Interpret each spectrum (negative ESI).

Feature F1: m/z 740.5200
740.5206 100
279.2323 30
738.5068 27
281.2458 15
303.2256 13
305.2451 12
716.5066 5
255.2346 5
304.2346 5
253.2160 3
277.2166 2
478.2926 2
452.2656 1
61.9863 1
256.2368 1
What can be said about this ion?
[M-H]- of PE 18:1_18:2, C41H76NO8P (rule-based lipid annotation). Retention 36 s.
Peak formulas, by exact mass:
740.5206 C41H75NO8P- (precursor)
478.2926 C23H45NO7P-
305.2451 C20H33O2-
281.2458 C18H33O2-
279.2323 C18H31O2-
277.2166 C18H29O2-
253.2160 C16H29O2-

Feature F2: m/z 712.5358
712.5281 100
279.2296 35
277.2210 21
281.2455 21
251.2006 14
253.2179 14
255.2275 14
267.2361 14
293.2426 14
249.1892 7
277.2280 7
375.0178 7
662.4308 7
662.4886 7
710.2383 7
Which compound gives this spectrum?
No annotation. Retention 110 s.

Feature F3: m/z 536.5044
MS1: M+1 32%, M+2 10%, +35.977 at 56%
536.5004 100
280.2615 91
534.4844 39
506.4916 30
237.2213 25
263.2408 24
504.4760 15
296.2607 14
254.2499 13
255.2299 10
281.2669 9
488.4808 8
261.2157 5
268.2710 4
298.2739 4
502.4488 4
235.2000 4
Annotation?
C34H67NO3, [M-H]-: Cer 34:1;O2 or an isomer (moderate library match). Retention 31 s.
Peak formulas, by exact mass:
536.5004 C34H66NO3- (precursor)
506.4916 C33H64NO2- (CH2O lost)
504.4760 C33H62NO2- (CH4O lost)
488.4808 C33H62NO- (CH4O2 lost)
296.2607 C18H34NO2-
280.2615 C18H34NO-
255.2299 C16H31O2-
254.2499 C16H32NO-
237.2213 C16H29O-

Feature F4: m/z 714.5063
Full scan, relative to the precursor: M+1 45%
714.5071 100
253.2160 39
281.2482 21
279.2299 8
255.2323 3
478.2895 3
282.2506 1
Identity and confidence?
Level 3: PE 16:1_18:1 | C39H74NO8P | [M-H]-. Retention 36 s.
Peak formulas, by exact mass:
714.5071 C39H73NO8P- (precursor)
478.2895 C23H45NO7P-
281.2482 C18H33O2-
279.2299 C18H31O2-
255.2323 C16H31O2-
253.2160 C16H29O2-

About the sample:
Species: Homo sapiens
MS platform: ABI Sciex 6600 TripleTOF
Preparation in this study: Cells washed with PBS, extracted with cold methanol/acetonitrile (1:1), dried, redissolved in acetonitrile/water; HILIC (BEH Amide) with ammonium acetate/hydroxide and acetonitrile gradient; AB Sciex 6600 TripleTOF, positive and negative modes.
Material: Cultured cells
Strain: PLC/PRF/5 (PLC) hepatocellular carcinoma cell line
Genotype: circLARP2 knockout
This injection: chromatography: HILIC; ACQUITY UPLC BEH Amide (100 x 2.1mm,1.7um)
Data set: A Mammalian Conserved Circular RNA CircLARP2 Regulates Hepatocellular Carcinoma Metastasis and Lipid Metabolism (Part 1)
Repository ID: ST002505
